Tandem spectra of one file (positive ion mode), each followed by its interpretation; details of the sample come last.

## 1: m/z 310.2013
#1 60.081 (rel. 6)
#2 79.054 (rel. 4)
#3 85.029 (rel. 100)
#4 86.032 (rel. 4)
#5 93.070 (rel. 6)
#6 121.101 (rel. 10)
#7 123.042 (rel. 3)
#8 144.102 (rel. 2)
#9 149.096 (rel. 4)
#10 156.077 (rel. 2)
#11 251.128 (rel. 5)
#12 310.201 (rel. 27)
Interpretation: Lipid: CAR 10:3 (C17H27NO4, [M+H]+). RT = 211 s.
Assigned peaks: m/z 60.081 C3H10N+ | m/z 79.054 C6H7+ | m/z 85.029 C4H5O2+ | m/z 93.070 C7H9+ | m/z 121.101 C9H13+ | m/z 251.128 C14H19O4+ | m/z 310.201 precursor

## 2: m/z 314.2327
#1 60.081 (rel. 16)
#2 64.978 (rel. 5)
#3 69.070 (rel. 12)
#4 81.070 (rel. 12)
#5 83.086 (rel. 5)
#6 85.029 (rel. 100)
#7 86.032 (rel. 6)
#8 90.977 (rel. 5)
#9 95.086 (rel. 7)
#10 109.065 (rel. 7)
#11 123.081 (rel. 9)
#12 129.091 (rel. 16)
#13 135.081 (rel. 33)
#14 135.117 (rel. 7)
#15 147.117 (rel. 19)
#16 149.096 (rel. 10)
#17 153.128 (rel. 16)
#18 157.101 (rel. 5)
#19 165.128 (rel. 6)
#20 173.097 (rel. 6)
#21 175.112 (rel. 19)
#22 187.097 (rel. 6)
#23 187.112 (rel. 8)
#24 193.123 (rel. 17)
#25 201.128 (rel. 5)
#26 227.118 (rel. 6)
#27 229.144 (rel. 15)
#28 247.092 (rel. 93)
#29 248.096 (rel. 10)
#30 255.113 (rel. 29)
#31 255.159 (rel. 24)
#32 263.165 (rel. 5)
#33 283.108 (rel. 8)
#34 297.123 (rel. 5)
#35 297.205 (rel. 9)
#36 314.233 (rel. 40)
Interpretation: Lipid: CAR 10:1 (C17H31NO4, [M+H]+). RT = 221 s.
Assigned peaks: m/z 60.081 C3H10N+ | m/z 69.070 C5H9+ | m/z 81.070 C6H9+ | m/z 83.086 C6H11+ | m/z 85.029 C4H5O2+ | m/z 95.086 C7H11+ | m/z 109.065 C7H9O+ | m/z 123.081 C8H11O+ | m/z 129.091 C7H13O2+ | m/z 135.081 C9H11O+ | m/z 135.117 C10H15+ | m/z 147.117 C11H15+ | m/z 149.096 C10H13O+ | m/z 153.128 C10H17O+ | m/z 157.101 C12H13+ | m/z 165.128 C11H17O+ | m/z 187.097 C9H15O4+ | m/z 201.128 C14H17O+ | m/z 229.144 C12H21O4+ | m/z 255.159 C14H23O4+ | m/z 314.233 precursor

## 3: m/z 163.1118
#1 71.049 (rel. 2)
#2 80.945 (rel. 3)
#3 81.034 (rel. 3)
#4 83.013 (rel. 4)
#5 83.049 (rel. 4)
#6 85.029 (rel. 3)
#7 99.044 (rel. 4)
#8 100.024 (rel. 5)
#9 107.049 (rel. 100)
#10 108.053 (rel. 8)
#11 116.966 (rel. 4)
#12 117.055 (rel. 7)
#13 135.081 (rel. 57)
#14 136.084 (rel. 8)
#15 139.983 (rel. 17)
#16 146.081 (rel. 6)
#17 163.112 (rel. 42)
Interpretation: The ion is C11H15O+. (p = 0.95). RT = 224 s.
Assigned peaks: m/z 107.049 C7H7O+ | m/z 135.081 C9H11O+ | m/z 163.112 precursor

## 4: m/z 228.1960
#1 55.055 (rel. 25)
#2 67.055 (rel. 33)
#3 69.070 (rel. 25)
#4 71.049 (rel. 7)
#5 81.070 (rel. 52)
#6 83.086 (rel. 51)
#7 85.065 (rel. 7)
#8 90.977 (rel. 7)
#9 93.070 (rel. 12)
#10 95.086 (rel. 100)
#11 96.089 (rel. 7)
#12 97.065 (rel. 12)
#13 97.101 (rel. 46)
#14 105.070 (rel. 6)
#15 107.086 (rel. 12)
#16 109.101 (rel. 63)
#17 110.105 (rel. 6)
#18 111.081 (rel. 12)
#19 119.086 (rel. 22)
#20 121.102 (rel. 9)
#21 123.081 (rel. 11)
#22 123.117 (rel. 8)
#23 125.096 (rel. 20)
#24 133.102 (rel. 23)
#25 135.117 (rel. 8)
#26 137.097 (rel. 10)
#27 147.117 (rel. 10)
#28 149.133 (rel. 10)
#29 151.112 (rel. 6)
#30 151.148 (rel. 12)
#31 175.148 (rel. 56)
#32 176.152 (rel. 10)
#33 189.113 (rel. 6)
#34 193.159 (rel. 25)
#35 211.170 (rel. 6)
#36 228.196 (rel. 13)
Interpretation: The ion is C13H26NO2+. (p = 1.00). RT = 239 s.
Assigned peaks: m/z 55.055 C4H7+ | m/z 67.055 C5H7+ | m/z 69.070 C5H9+ | m/z 71.049 C4H7O+ | m/z 81.070 C6H9+ | m/z 83.086 C6H11+ | m/z 85.065 C5H9O+ | m/z 93.070 C7H9+ | m/z 95.086 C7H11+ | m/z 97.065 C6H9O+ | m/z 97.101 C7H13+ | m/z 105.070 C8H9+ | m/z 107.086 C8H11+ | m/z 109.101 C8H13+ | m/z 111.081 C7H11O+ | m/z 119.086 C9H11+ | m/z 121.102 C9H13+ | m/z 123.081 C8H11O+ | m/z 123.117 C9H15+ | m/z 125.096 C8H13O+ | m/z 133.102 C10H13+ | m/z 135.117 C10H15+ | m/z 147.117 C11H15+ | m/z 149.133 C11H17+ | m/z 151.112 C10H15O+ | m/z 151.148 C11H19+ | m/z 175.148 C13H19+ | m/z 193.159 C13H21O+ | m/z 211.170 C13H23O2+ | m/z 228.196 precursor

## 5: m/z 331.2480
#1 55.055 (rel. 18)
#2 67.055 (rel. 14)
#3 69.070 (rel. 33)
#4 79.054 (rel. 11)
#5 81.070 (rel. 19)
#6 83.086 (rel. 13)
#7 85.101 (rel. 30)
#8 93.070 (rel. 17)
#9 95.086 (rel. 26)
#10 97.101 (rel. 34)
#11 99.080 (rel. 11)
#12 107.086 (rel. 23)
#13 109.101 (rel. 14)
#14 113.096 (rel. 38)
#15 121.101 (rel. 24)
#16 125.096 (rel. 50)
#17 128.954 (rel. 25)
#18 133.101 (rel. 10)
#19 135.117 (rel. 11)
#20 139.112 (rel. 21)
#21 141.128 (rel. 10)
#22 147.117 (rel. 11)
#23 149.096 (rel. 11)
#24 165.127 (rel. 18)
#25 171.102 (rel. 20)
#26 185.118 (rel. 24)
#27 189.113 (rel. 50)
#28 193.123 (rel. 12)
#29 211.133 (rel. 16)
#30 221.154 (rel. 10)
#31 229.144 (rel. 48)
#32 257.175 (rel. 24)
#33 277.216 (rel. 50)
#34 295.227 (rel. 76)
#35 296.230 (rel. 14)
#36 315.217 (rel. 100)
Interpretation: Likely formula C18H34O5 ([M+H]+, ion C18H35O5+). (p = 0.94). RT = 247 s.
Assigned peaks: m/z 55.055 C4H7+ | m/z 67.055 C5H7+ | m/z 69.070 C5H9+ | m/z 79.054 C6H7+ | m/z 81.070 C6H9+ | m/z 83.086 C6H11+ | m/z 85.101 C6H13+ | m/z 93.070 C7H9+ | m/z 95.086 C7H11+ | m/z 97.101 C7H13+ | m/z 99.080 C6H11O+ | m/z 107.086 C8H11+ | m/z 109.101 C8H13+ | m/z 113.096 C7H13O+ | m/z 121.101 C9H13+ | m/z 125.096 C8H13O+ | m/z 133.101 C10H13+ | m/z 135.117 C10H15+ | m/z 139.112 C9H15O+ | m/z 141.128 C9H17O+ | m/z 147.117 C11H15+ | m/z 149.096 C10H13O+ | m/z 165.127 C11H17O+ | m/z 171.102 C9H15O3+ | m/z 185.118 C10H17O3+ | m/z 189.113 C9H17O4+ | m/z 229.144 C12H21O4+ | m/z 257.175 C14H25O4+ | m/z 277.216 C18H29O2+ | m/z 295.227 C18H31O3+ | m/z 315.217 C17H31O5+

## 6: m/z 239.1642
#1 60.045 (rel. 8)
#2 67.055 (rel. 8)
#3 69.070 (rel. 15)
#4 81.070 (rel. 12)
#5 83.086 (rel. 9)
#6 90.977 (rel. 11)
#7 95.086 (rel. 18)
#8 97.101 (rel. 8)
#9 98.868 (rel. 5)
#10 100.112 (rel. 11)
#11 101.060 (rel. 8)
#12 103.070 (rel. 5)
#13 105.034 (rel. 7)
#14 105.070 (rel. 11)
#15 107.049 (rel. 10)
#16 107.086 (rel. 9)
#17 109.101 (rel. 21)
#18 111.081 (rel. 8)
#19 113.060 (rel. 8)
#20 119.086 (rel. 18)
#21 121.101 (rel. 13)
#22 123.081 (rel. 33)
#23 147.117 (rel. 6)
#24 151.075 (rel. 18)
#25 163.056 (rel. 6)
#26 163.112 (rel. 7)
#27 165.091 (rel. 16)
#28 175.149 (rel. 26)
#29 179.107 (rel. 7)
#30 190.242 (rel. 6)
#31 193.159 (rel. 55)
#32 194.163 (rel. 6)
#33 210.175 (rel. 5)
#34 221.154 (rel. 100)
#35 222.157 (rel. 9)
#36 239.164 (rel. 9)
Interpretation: Likely formula C14H22O3 ([M+H]+, ion C14H23O3+). (p = 0.94). RT = 250 s.
Assigned peaks: m/z 67.055 C5H7+ | m/z 69.070 C5H9+ | m/z 81.070 C6H9+ | m/z 83.086 C6H11+ | m/z 95.086 C7H11+ | m/z 97.101 C7H13+ | m/z 101.060 C5H9O2+ | m/z 105.034 C7H5O+ | m/z 105.070 C8H9+ | m/z 107.049 C7H7O+ | m/z 107.086 C8H11+ | m/z 109.101 C8H13+ | m/z 111.081 C7H11O+ | m/z 113.060 C6H9O2+ | m/z 119.086 C9H11+ | m/z 121.101 C9H13+ | m/z 123.081 C8H11O+ | m/z 147.117 C11H15+ | m/z 151.075 C9H11O2+ | m/z 163.112 C11H15O+ | m/z 165.091 C10H13O2+ | m/z 175.149 C13H19+ | m/z 179.107 C11H15O2+ | m/z 193.159 C13H21O+ | m/z 221.154 C14H21O2+ | m/z 239.164 precursor
Structure candidates for C14H22O3 [M+H]+, most likely first: 3,4-Dimethyl-5-pentyl-2-furanpropanoic acid, CCCCCc1oc(CCC(=O)O)c(C)c1C 0.23 | other 0.77

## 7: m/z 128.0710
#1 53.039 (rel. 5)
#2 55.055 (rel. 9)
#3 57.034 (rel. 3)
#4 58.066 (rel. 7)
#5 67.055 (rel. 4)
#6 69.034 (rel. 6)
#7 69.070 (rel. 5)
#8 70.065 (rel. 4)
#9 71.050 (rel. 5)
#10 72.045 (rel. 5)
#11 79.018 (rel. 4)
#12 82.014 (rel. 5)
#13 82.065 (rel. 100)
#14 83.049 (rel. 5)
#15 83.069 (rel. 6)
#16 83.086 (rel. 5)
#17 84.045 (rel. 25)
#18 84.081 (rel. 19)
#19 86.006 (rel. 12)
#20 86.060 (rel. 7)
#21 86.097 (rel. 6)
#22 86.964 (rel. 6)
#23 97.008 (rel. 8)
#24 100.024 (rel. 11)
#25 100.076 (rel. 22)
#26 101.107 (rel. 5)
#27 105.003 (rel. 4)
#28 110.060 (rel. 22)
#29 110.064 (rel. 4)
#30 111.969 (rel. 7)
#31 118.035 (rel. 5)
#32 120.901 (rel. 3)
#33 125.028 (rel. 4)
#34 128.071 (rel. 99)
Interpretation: The ion is C6H10NO2+. (p = 1.00). RT = 270 s.
Assigned peaks: m/z 53.039 C4H5+ | m/z 55.055 C4H7+ | m/z 58.066 C3H8N+ | m/z 69.034 C4H5O+ | m/z 69.070 C5H9+ | m/z 71.050 C4H7O+ | m/z 72.045 C3H6NO+ | m/z 82.065 C5H8N+ | m/z 83.049 C5H7O+ | m/z 84.045 C4H6NO+ | m/z 84.081 C5H10N+ | m/z 86.060 C4H8NO+ | m/z 100.076 C5H10NO+ | m/z 110.060 C6H8NO+ | m/z 128.071 precursor
Structure candidates for C6H11NO3 [M+H-H2O]+, most likely first: Allysine, NC(CCCC=O)C(=O)O 0.09 | 4-amino-5-oxohexanoic acid, CC(=O)C(N)CCC(=O)O 0.05 | other 0.86

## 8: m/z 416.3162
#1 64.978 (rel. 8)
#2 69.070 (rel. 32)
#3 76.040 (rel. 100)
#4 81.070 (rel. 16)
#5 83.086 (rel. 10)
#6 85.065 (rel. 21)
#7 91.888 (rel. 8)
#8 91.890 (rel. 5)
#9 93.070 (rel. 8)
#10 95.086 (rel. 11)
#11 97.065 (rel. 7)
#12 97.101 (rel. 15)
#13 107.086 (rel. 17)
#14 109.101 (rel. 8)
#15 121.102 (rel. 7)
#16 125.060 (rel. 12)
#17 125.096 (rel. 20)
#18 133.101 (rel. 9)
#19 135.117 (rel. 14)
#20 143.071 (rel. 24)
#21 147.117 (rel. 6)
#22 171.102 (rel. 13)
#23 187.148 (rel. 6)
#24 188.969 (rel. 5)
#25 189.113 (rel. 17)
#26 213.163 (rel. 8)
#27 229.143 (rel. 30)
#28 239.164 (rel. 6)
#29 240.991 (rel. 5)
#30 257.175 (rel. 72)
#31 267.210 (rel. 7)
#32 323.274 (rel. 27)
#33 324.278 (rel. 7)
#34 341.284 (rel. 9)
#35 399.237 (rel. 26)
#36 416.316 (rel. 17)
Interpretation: Glycolithocholic acid, CC(CCC(=O)NCC(=O)O)C1CCC2C3CCC4CC(O)CCC4(C)C3CCC12C or a close isomer (C26H43NO4, [M+H-H2O]+). Likely class: Steroids and steroid derivatives. (p = 0.96). RT = 272 s.
Assigned peaks: m/z 69.070 C5H9+ | m/z 76.040 C2H6NO2+ | m/z 81.070 C6H9+ | m/z 83.086 C6H11+ | m/z 85.065 C5H9O+ | m/z 93.070 C7H9+ | m/z 95.086 C7H11+ | m/z 97.065 C6H9O+ | m/z 97.101 C7H13+ | m/z 107.086 C8H11+ | m/z 109.101 C8H13+ | m/z 121.102 C9H13+ | m/z 125.060 C7H9O2+ | m/z 125.096 C8H13O+ | m/z 133.101 C10H13+ | m/z 135.117 C10H15+ | m/z 143.071 C7H11O3+ | m/z 147.117 C11H15+ | m/z 171.102 C9H15O3+ | m/z 187.148 C14H19+ | m/z 213.163 C16H21+ | m/z 239.164 C14H23O3+ | m/z 323.274 C24H35+ | m/z 341.284 C24H37O+ | m/z 416.316 precursor
Structure candidates, most likely first: Glycolithocholic acid, CC(CCC(=O)NCC(=O)O)C1CCC2C3CCC4CC(O)CCC4(C)C3CCC12C as [M+H-H2O]+ 0.48 | CC(CCC(=O)NCC(=O)O)C1CCC2C3CCC4CC=CCC4(C)C3CCC12C as [M+H]+ (in silico) 0.05 | CC(CCC(=O)O)C1CCC2C3CCC4CC(OC(=O)CN)CCC4(C)C3CCC12C as [M+H-H2O]+ 0.03 | other 0.44

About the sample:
Source: Homo sapiens
MS platform: Q Exactive
Study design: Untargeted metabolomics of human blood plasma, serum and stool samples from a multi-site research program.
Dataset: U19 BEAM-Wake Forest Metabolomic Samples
